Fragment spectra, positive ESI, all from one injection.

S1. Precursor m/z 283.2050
(67.0543,4.1) "C5H7+"
(69.0704,4.0) "C5H9+"
(79.0542,4.2) "C6H7+"
(81.0701,8.6) "C6H9+"
(84.9597,6.2)
(91.0547,6.0) "C7H7+"
(99.0699,4.4)
(109.0648,16.3) "C7H9O+"
(117.0690,4.9) "C9H9+"
(129.0692,9.3) "C10H9+"
(135.1157,4.1)
(143.0855,6.4) "C11H11+"
(155.0853,5.7) "C12H11+"
(157.1005,6.7) "C12H13+"
(167.0865,6.8)
(169.1009,4.8) "C13H13+"
(171.1168,20.7) "C13H15+"
(181.1013,8.9) "C14H13+"
(183.1177,6.6) "C14H15+"
(185.0959,8.4) "C13H13O+"
(195.1163,7.4) "C15H15+"
(199.1113,16.4) "C14H15O+"
(199.1478,6.4) "C15H19+"
(206.9296,6.4)
(209.1318,7.4) "C16H17+"
(213.1267,8.4) "C15H17O+"
(223.1471,5.7) "C17H19+"
(239.1798,7.6) "C18H23+"
(256.8506,4.0)
(261.1703,4.4)
(265.1951,21.5) "C20H25+"
(283.2045,100.0) "C20H27O+ precursor"
Result: Ion formula C20H27O+; adduct and structure open. Estimated probability 0.99. RT = 288 s

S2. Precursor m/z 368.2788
(55.0547,3.3)
(60.0448,5.8) "C2H6NO+"
(67.0546,5.9) "C5H7+"
(69.0701,3.8)
(71.0858,8.5) "C5H11+"
(79.0543,5.3) "C6H7+"
(81.0700,9.6) "C6H9+"
(83.0856,4.8) "C6H11+"
(91.0541,3.3)
(93.0699,9.4) "C7H9+"
(95.0854,5.4) "C7H11+"
(97.1012,5.7) "C7H13+"
(99.0805,7.4) "C6H11O+"
(105.0699,4.0)
(107.0854,8.5) "C8H11+"
(109.1010,6.3) "C8H13+"
(119.0853,3.4)
(121.1010,6.7) "C9H13+"
(125.0961,5.3) "C8H13O+"
(133.1010,4.2) "C10H13+"
(135.1166,6.3) "C10H15+"
(138.1275,3.2)
(145.1009,3.2)
(147.1169,3.7)
(149.1321,4.1) "C11H17+"
(151.1117,3.2)
(161.1324,5.0) "C12H17+"
(259.2054,6.9) "C18H27O+"
(276.2313,16.5) "C18H30NO+"
(277.2150,11.1) "C18H29O2+"
(291.2317,11.3) "C19H31O2+"
(306.2422,3.5)
(308.2576,100.0) "C19H34NO2+"
(309.2640,8.8)
(350.2690,7.0) "C21H36NO3+"
(368.2794,36.2) "C21H38NO4+ precursor"
Result: Ion formula C21H38NO4+; adduct and structure open. Estimated probability 1.00. RT = 289 s

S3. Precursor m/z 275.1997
(67.0546,4.9) "C5H7+"
(68.8946,3.0)
(79.0543,6.1) "C6H7+"
(81.0700,5.1) "C6H9+"
(91.0542,4.9) "C7H7+"
(93.0696,3.8) "C7H9+"
(95.0860,3.2) "C7H11+"
(105.0697,19.5) "C8H9+"
(107.0489,5.8) "C7H7O+"
(107.0854,5.6) "C8H11+"
(119.0852,15.6) "C9H11+"
(131.0851,4.5) "C10H11+"
(133.0653,5.0) "C9H9O+"
(133.1009,8.3) "C10H13+"
(145.1012,5.1) "C11H13+"
(147.1168,18.0) "C11H15+"
(149.0958,4.1) "C10H13O+"
(159.1171,5.5) "C12H15+"
(173.1317,4.8) "C13H17+"
(179.1066,19.3) "C11H15O2+"
(210.9498,5.4)
(257.1885,4.7)
(275.2002,100.0) "C18H27O2+ precursor"
Result: Ion formula C18H27O2+; adduct and structure open. Class: Fatty Acyls. Estimated probability 1.00. RT = 290 s

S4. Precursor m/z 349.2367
(55.0547,34.0) "C4H7+"
(57.0339,19.4) "C3H5O+"
(57.0702,41.0) "C4H9+"
(67.0546,64.1) "C5H7+"
(69.0701,31.6) "C5H9+"
(71.0858,45.0) "C5H11+"
(79.0544,54.3) "C6H7+"
(81.0700,85.0) "C6H9+"
(85.0648,41.9) "C5H9O+"
(91.0541,58.4) "C7H7+"
(93.0697,72.4) "C7H9+"
(95.0490,21.4) "C6H7O+"
(95.0854,54.4) "C7H11+"
(97.0648,41.8) "C6H9O+"
(99.0804,38.3) "C6H11O+"
(105.0699,61.4) "C8H9+"
(107.0490,33.9) "C7H7O+"
(107.0854,67.7) "C8H11+"
(109.1013,19.3) "C8H13+"
(119.0854,56.9) "C9H11+"
(121.0648,19.4) "C8H9O+"
(121.1010,43.5) "C9H13+"
(125.0961,20.3) "C8H13O+"
(131.0852,40.7) "C10H11+"
(133.1008,41.0) "C10H13+"
(145.1013,75.3) "C11H13+"
(147.1164,52.2) "C11H15+"
(149.0961,52.1) "C10H13O+"
(157.1008,21.3) "C12H13+"
(159.1167,37.9) "C12H15+"
(175.1122,32.5) "C12H15O+"
(177.1275,39.0) "C12H17O+"
(191.1430,50.8) "C13H19O+"
(257.1900,81.4) "C18H25O+"
(275.2007,97.0) "C18H27O2+"
(349.2376,100.0) "C21H33O4+ precursor"
Result: Ion formula C21H33O4+; adduct and structure open. Estimated probability 1.00. RT = 292 s

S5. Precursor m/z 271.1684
(53.9424,2.2)
(57.0338,4.6) "C3H5O+"
(67.0545,3.7)
(74.0873,2.8)
(79.0543,5.2) "C6H7+"
(81.0700,4.4) "C6H9+"
(84.9597,6.2)
(93.0699,4.2) "C7H9+"
(117.0698,4.7) "C9H9+"
(119.0855,5.4) "C9H11+"
(121.1013,3.7)
(135.0805,7.4) "C9H11O+"
(147.0804,4.6) "C10H11O+"
(159.0803,100.0) "C11H11O+"
(160.0846,4.1)
(161.0963,4.9) "C11H13O+"
(173.0962,13.4) "C12H13O+"
(174.8995,5.3)
(185.0949,3.3)
(192.9102,5.6)
(248.9014,5.0)
(253.1588,5.2) "C18H21O+"
(271.1648,25.4)
Result: Ion formula C18H23O2+; adduct and structure open. Estimated probability 0.99. RT = 294 s.
Candidates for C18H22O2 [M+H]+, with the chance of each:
- CC12CC=C3c4ccc(O)cc4CCC3C1CCC2O (0.21)
- CC12CCC3c4ccc(O)cc4CCC3C1CC1OC12 (0.05)
- other (0.74)

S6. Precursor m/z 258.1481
(67.0545,5.4) "C5H7+"
(81.0700,7.0) "C6H9+"
(93.0699,4.1) "C7H9+"
(95.0854,9.9) "C7H11+"
(118.0648,9.7) "C8H8N+"
(130.0651,11.2) "C9H8N+"
(142.0653,4.4) "C10H8N+"
(144.0810,3.2)
(145.0520,4.2)
(145.1010,2.0)
(146.0598,4.7) "C9H8NO+"
(156.0807,4.5) "C11H10N+"
(158.0601,2.1)
(170.0961,9.4) "C12H12N+"
(182.0968,4.0) "C13H12N+"
(183.1040,3.0)
(184.0754,2.1)
(184.1112,3.5)
(212.1433,10.1) "C15H18N+"
(240.1380,100.0) "C16H18NO+"
(241.1411,9.7)
(258.1487,55.4) "C16H20NO2+ precursor"
Result: Ion C16H20NO2+, likely [M+H]+ of C16H19NO2; structure open. Estimated probability 0.82. RT = 296 s

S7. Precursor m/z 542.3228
(60.0811,4.5) "C3H10N+"
(86.0964,23.1) "C5H12N+"
(104.1068,57.4) "C5H14NO+"
(124.9991,3.1)
(140.0680,3.5)
(184.0730,100.0) "C5H15NO4P+"
(191.0965,3.0)
(387.2713,2.4)
Result: Level 3: LPC 20:5 | C28H48NO7P | [M+H]+. RT = 297 s

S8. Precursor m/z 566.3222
(60.0811,4.5) "C3H10N+"
(86.0965,20.6) "C5H12N+"
(104.1069,64.2) "C5H14NO+"
(124.9996,6.4)
(184.0732,100.0)
(185.0766,2.1)
(566.3226,2.0) "C28H50NNaO7P+ precursor"
Result: Ion formula C28H50NNaO7P+; adduct and structure open. Estimated probability 0.98. RT = 299 s

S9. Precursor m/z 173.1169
(57.0340,43.5) "C3H5O+"
(67.0545,4.5) "C5H7+"
(71.0858,100.0) "C5H11+"
(75.0442,5.7) "C3H7O2+"
(87.0441,2.3)
(89.0596,6.8) "C4H9O2+"
(90.9033,2.1)
(99.0804,79.2) "C6H11O+"
(117.0696,3.1)
(117.0909,36.9) "C6H13O2+"
(122.0192,9.7)
(131.0853,6.3)
(131.9299,2.8)
(132.0807,2.1)
(145.1013,2.2)
(149.9402,11.4)
(150.0143,19.8)
(173.1175,55.5) "C9H17O3+ precursor"
Result: Ion formula C9H17O3+; adduct and structure open. Estimated probability 1.00. RT = 300 s.
Candidates, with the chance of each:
- [(2R)-2,3-dihydroxypropyl] hexanoate, CCCCCC(=O)OCC(O)CO as [M+H-H2O]+ (0.28)
- oxiran-2-ylmethyl hexanoate, CCCCCC(=O)OCC1CO1 as [M+H]+ (0.07)
- other (0.65)

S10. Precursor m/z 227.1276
(55.0183,1.0)
(55.0547,10.5) "C4H7+"
(57.0338,1.1)
(67.0546,13.2) "C5H7+"
(69.0336,1.7)
(69.0700,2.0) "C5H9+"
(71.0493,4.6) "C4H7O+"
(79.0543,7.8) "C6H7+"
(81.0700,6.6) "C6H9+"
(83.0490,1.0)
(83.0855,10.1) "C6H11+"
(91.0541,15.2) "C7H7+"
(93.0698,3.8) "C7H9+"
(97.1012,42.4) "C7H13+"
(105.0699,1.0)
(107.0854,14.2) "C8H11+"
(109.1009,6.4) "C8H13+"
(117.0697,3.4) "C9H9+"
(125.0960,43.9) "C8H13O+"
(135.0803,6.2) "C9H11O+"
(143.1068,1.6)
(153.0909,1.4)
(171.1016,9.0) "C9H15O3+"
(181.1004,1.2)
(183.1171,1.0)
(189.1119,28.5) "C9H17O4+"
(209.1336,1.0)
(227.1274,100.0) "C12H19O4+ precursor"
Result: Ion formula C12H19O4+; adduct and structure open. Estimated probability 1.00. RT = 301 s

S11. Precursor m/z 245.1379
(55.0184,2.5)
(55.0547,21.7) "C4H7+"
(57.0340,18.1) "C3H5O+"
(57.0700,2.0) "C4H9+"
(67.0546,17.2) "C5H7+"
(69.0338,8.3) "C4H5O+"
(69.0700,2.5) "C5H9+"
(79.0544,9.3) "C6H7+"
(81.0336,6.3)
(81.0699,15.1) "C6H9+"
(83.0857,26.0) "C6H11+"
(91.0542,3.3)
(93.0699,9.2) "C7H9+"
(97.1012,74.5) "C7H13+"
(107.0857,24.8) "C8H11+"
(109.1012,4.2) "C8H13+"
(111.0800,2.5) "C7H11O+"
(117.0700,7.3)
(119.0850,2.0)
(125.0961,100.0) "C8H13O+"
(126.0994,2.8)
(129.0700,2.8)
(131.0013,2.9)
(131.0850,2.2)
(135.0805,8.6) "C9H11O+"
(143.1071,2.5)
(149.0123,6.7)
(153.0911,4.1) "C9H13O2+"
(157.1021,2.0)
(171.1014,19.0) "C9H15O3+"
(185.1330,2.9)
(189.1121,86.4) "C9H17O4+"
(190.1151,2.6)
(213.1145,6.7)
(227.1278,11.1)
(245.1351,53.5)
Result: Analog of Diethyl 2-methyl-3-oxosuccinate (CCOC(=O)C(=O)C(C)C(=O)OCC); mass difference +42.0470, +C3H6. So [M+H]+ of C12H20O5. The link is tentative. RT = 301 s

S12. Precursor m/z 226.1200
(55.0547,2.2)
(67.0545,3.4)
(79.0542,2.7)
(81.0700,3.5)
(83.0852,2.4)
(90.9761,2.2)
(91.0542,100.0) "C7H7+"
(97.1011,9.6)
(125.0959,16.8)
(148.0755,3.5)
(181.1013,7.2) "C14H13+"
(189.1118,8.9)
(226.1223,7.5) "C15H16NO+ precursor"
Result: Ion formula C15H16NO+; adduct and structure open. Estimated probability 0.92. RT = 304 s

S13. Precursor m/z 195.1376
(55.0547,9.3) "C4H7+"
(56.9652,7.4)
(58.0655,15.7)
(67.0545,49.3) "C5H7+"
(69.0702,13.7) "C5H9+"
(71.9521,8.5)
(72.9371,8.2)
(79.0543,27.9) "C6H7+"
(81.0336,19.6) "C5H5O+"
(81.0700,100.0) "C6H9+"
(83.0492,11.7) "C5H7O+"
(83.0855,10.6) "C6H11+"
(91.0541,26.9) "C7H7+"
(93.0698,60.6) "C7H9+"
(95.0855,39.1) "C7H11+"
(97.0648,16.6) "C6H9O+"
(105.0698,7.8) "C8H9+"
(107.0853,33.0) "C8H11+"
(109.1011,7.6) "C8H13+"
(111.0803,11.0) "C7H11O+"
(112.9783,9.4)
(113.9636,68.4)
(117.0698,17.0) "C9H9+"
(121.0645,14.0) "C8H9O+"
(121.1007,10.8) "C9H13+"
(131.0853,17.1) "C10H11+"
(131.9741,21.5)
(133.1012,36.3) "C10H13+"
(135.0438,44.5)
(135.0802,9.8) "C9H11O+"
(135.1166,61.7) "C10H15+"
(136.0477,11.8)
(149.1324,34.3) "C11H17+"
(159.1167,27.7) "C12H15+"
(177.1272,28.7) "C12H17O+"
(195.1378,43.4) "C12H19O2+ precursor"
Result: Ion C12H19O2+, likely [M+H]+ of C12H18O2; structure open. Class: Lactones. Estimated probability 0.93. RT = 305 s

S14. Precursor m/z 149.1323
(55.0546,2.6) "C4H7+"
(67.0545,16.5) "C5H7+"
(69.0702,7.5) "C5H9+"
(79.0544,15.5) "C6H7+"
(81.0700,40.6) "C6H9+"
(82.0732,1.7)
(83.0856,3.0) "C6H11+"
(91.0540,4.0) "C7H7+"
(93.0698,46.1) "C7H9+"
(94.0732,1.9)
(95.0857,5.3) "C7H11+"
(105.0697,1.8)
(107.0489,2.7)
(107.0854,37.8) "C8H11+"
(121.0282,2.2)
(121.1010,16.6) "C9H13+"
(122.1043,0.9)
(149.1324,100.0) "C11H17+ precursor"
Result: Ion formula C11H17+; adduct and structure open. Estimated probability 1.00. RT = 305 s

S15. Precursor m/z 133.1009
(55.0547,4.9) "C4H7+"
(67.0545,10.7) "C5H7+"
(79.0545,8.0) "C6H7+"
(91.0542,100.0) "C7H7+"
(92.0575,4.8)
(105.0699,88.1) "C8H9+"
(106.0731,5.8)
(131.0854,4.6)
(133.1010,98.8) "C10H13+ precursor"
Result: Ion formula C10H13+; adduct and structure open. Estimated probability 1.00. RT = 305 s

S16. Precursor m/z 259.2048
(55.0547,7.1) "C4H7+"
(67.0546,11.9) "C5H7+"
(69.0701,9.9) "C5H9+"
(71.0493,8.4) "C4H7O+"
(71.0859,13.9) "C5H11+"
(79.0544,10.1) "C6H7+"
(81.0700,14.8) "C6H9+"
(91.0541,9.9) "C7H7+"
(93.0698,13.9) "C7H9+"
(95.0856,14.7) "C7H11+"
(99.0805,11.4) "C6H11O+"
(105.0698,22.8) "C8H9+"
(107.0853,9.2) "C8H11+"
(117.0698,13.2) "C9H9+"
(119.0853,15.3) "C9H11+"
(121.1010,13.0) "C9H13+"
(129.0694,12.3) "C10H9+"
(131.0853,19.4) "C10H11+"
(133.1012,14.4) "C10H13+"
(139.1113,10.3) "C9H15O+"
(143.0856,18.5) "C11H11+"
(145.1010,36.8) "C11H13+"
(147.1167,19.4) "C11H15+"
(149.0962,3.9) "C10H13O+"
(157.1011,15.4) "C12H13+"
(159.1168,14.0) "C12H15+"
(161.1324,30.8) "C12H17+"
(171.1168,17.9) "C13H15+"
(173.1325,21.1) "C13H17+"
(175.1114,11.6) "C12H15O+"
(175.1480,14.0) "C13H19+"
(185.1324,16.3) "C14H17+"
(189.1272,7.4) "C13H17O+"
(199.1479,13.4) "C15H19+"
(241.1947,43.0) "C18H25+"
(259.2053,100.0) "C18H27O+ precursor"
Result: Ion formula C18H27O+; adduct and structure open. Class: Fatty Acyls. Estimated probability 1.00. RT = 306 s

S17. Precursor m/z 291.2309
(55.0547,7.5) "C4H7+"
(57.0703,6.8) "C4H9+"
(67.0545,14.6) "C5H7+"
(69.0702,12.4) "C5H9+"
(79.0543,20.2) "C6H7+"
(81.0700,33.2) "C6H9+"
(83.0857,8.0) "C6H11+"
(88.0758,6.9)
(91.0541,9.7) "C7H7+"
(93.0698,49.8) "C7H9+"
(95.0855,26.6) "C7H11+"
(105.0698,13.5) "C8H9+"
(107.0854,35.5) "C8H11+"
(109.1011,10.8) "C8H13+"
(119.0855,19.8) "C9H11+"
(121.1011,39.8) "C9H13+"
(133.1011,17.7) "C10H13+"
(135.1167,37.5) "C10H15+"
(145.1008,8.3) "C11H13+"
(147.1166,22.9) "C11H15+"
(149.0960,6.7) "C10H13O+"
(149.1324,27.7) "C11H17+"
(159.1164,6.7) "C12H15+"
(161.1326,18.2) "C12H17+"
(163.1480,18.2) "C12H19+"
(171.1165,12.8)
(175.1479,17.7) "C13H19+"
(185.1322,9.4)
(189.1271,9.7) "C13H17O+"
(217.1952,33.3) "C16H25+"
(231.2103,6.5) "C17H27+"
(241.1950,19.8) "C18H25+"
(242.2475,26.4)
(243.2511,6.5)
(259.2054,28.2) "C18H27O+"
(291.2313,100.0) "C19H31O2+ precursor"
Result: Ion formula C19H31O2+; adduct and structure open. Estimated probability 1.00. RT = 306 s

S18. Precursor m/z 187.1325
(55.0547,3.6)
(57.0339,2.8)
(59.0496,4.1) "C3H7O+"
(67.0546,56.9) "C5H7+"
(71.0493,2.6)
(81.0699,5.9) "C6H9+"
(83.0856,5.5) "C6H11+"
(85.0648,3.1)
(88.0215,4.3)
(91.0540,3.4)
(93.0698,2.8)
(95.0854,8.8) "C7H11+"
(109.1011,100.0) "C8H13+"
(110.1045,4.1)
(111.0801,3.7)
(119.0855,7.4) "C9H11+"
(131.0856,2.3)
(137.0962,4.9) "C9H13O+"
(155.1066,7.3) "C9H15O2+"
(173.1169,17.8) "C9H17O3+"
Result: Ion C10H19O3+, likely [M+H]+ of C10H18O3; structure open. Estimated probability 0.99. RT = 307 s.
Candidates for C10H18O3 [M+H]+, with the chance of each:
- Methyl 9-oxononanoate, COC(=O)CCCCCCCC=O (0.18)
- other (0.82)

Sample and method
Organism or sample type: Mus musculus
Acquired on: Q Exactive
Preparation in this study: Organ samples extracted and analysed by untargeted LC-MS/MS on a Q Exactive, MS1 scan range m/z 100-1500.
Material: heart
Sex: female
Study: ABX 3D Mouse Plates 22-28
